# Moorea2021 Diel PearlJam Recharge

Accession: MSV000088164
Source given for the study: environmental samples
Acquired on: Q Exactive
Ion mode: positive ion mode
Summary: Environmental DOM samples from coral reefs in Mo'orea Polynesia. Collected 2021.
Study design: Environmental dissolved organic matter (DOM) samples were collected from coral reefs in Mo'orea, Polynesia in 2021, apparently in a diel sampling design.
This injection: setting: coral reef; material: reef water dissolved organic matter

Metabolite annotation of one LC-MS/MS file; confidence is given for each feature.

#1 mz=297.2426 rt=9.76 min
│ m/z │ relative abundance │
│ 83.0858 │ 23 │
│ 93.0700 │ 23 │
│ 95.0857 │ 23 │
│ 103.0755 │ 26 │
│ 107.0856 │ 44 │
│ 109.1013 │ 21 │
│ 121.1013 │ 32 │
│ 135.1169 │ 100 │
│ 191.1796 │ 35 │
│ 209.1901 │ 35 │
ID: Ion formula C18H33O3+; adduct and structure open. Estimated probability 1.00.

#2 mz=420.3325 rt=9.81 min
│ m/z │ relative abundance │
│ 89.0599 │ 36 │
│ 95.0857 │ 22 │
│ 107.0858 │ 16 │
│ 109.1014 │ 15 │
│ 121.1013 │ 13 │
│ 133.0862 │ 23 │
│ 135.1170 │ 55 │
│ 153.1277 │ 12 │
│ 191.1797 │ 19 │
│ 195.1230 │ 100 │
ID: Likely formula C22H42O6 ([M+NH4]+, ion C22H46NO6+). Estimated probability 0.91.

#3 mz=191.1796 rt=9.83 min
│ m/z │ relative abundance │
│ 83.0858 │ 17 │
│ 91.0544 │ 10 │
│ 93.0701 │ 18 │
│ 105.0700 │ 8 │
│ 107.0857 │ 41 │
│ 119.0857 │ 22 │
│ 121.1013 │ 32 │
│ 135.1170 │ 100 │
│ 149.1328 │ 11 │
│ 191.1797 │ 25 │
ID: Fragments: 135.1170 C10H15+, 121.1013 C9H13+, 119.0857 C9H11+, 107.0857 C8H11+, 93.0701 C7H9+, 83.0858 C6H11+. Ion formula C14H23+; adduct and structure open. Estimated probability 1.00.

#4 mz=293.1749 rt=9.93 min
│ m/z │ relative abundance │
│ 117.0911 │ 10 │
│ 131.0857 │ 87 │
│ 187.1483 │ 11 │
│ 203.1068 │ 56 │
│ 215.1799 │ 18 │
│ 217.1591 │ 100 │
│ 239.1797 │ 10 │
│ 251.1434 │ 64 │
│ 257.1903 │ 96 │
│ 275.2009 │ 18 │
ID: Assigned ions: 217.1591 C15H21O+, 131.0857 C10H11+. Likely formula C17H24O4 ([M+H]+, ion C17H25O4+). Estimated probability 0.92.

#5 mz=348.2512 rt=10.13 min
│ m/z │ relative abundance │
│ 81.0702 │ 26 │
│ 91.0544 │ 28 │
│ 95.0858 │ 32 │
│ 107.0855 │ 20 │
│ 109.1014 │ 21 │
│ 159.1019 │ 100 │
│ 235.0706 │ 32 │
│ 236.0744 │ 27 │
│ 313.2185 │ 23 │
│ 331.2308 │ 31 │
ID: Ion formula C19H35NNaO3+; adduct and structure open. This ion alone may not settle the call. Estimated probability 0.94.

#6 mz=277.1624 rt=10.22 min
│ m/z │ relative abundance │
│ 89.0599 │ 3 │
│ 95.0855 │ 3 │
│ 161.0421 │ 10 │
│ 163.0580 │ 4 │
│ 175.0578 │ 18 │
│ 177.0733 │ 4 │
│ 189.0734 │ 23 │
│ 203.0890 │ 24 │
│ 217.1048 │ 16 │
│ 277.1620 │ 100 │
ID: Peaks explained: 203.0890 C13H15S+, 189.0734 C12H13S+, 175.0578 C11H11S+. Ion formula C17H25OS+; adduct and structure open. Estimated probability 0.91.

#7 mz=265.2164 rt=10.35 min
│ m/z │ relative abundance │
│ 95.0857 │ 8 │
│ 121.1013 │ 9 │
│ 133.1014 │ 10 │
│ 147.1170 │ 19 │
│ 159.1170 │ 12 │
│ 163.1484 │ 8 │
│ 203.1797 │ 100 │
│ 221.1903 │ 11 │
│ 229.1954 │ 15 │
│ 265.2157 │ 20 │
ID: Peaks explained: 229.1954 C17H25+, 221.1903 C15H25O+, 203.1797 C15H23+, 147.1170 C11H15+, 133.1014 C10H13+, 121.1013 C9H13+. Ion formula C17H29O2+; adduct and structure open. Estimated probability 1.00.

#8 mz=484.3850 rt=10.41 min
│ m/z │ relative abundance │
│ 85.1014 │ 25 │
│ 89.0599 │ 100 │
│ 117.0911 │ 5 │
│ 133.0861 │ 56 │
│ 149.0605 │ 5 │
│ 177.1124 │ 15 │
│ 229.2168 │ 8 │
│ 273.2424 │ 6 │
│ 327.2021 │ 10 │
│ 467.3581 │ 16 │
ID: Likely formula C24H50O8 ([M+NH4]+, ion C24H54NO8+). Likely class: Organooxygen compounds. Estimated probability 0.99.
Candidates for C24H50O8 [M+NH4]+, with the chance of each: CCCCCCCCCCOCCOCCOCCOCCOCCOCCOCCO: 0.50; none of these: 0.50

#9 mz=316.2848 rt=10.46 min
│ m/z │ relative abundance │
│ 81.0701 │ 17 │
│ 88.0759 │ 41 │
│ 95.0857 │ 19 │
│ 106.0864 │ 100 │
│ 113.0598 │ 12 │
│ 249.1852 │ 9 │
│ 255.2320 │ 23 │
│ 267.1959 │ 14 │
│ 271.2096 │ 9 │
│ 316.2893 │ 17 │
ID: Likely formula C18H37NO3 ([M+H]+, ion C18H38NO3+). Likely class: Fatty Acyls. Estimated probability 0.83.
Candidates for C18H37NO3 [M+H]+, with the chance of each: N,N-bis(2-hydroxyethyl)tetradecanamide, CCCCCCCCCCCCCC(=O)N(CCO)CCO: 0.26; none of these: 0.74

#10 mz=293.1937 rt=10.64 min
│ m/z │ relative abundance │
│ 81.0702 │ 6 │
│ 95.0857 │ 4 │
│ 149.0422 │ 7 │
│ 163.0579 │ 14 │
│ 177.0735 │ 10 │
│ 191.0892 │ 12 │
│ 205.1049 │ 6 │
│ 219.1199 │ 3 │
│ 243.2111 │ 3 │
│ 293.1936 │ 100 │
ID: Assigned ions: 191.0892 C12H15S+, 177.0735 C11H13S+, 163.0579 C10H11S+. Ion formula C18H29OS+; adduct and structure open. Estimated probability 0.96.

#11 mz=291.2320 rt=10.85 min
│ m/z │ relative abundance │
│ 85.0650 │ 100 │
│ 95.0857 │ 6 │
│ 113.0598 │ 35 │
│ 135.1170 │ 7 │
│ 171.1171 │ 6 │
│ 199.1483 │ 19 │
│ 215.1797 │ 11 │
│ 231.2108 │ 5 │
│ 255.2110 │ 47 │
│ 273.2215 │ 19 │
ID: Ion formula C19H31O2+; adduct and structure open. Estimated probability 1.00.

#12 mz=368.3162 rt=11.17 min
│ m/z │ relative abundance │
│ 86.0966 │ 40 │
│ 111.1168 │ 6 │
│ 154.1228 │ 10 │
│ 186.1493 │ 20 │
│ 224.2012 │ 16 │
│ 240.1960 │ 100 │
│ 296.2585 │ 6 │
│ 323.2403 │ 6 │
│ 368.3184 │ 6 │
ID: Peaks explained: 240.1960 C14H26NO2+, 186.1493 C10H20NO2+, 86.0966 C5H12N+. Ion formula C22H42NO3+; adduct and structure open. Estimated probability 0.99.

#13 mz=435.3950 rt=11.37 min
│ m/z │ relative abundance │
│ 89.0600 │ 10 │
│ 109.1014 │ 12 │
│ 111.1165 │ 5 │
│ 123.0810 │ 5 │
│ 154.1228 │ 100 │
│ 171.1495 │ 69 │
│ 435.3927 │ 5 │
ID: Peaks explained: 171.1495 C9H19N2O+, 154.1228 C9H16NO+, 109.1014 C8H13+. Ion formula C27H51N2O2+; adduct and structure open. Estimated probability 1.00.
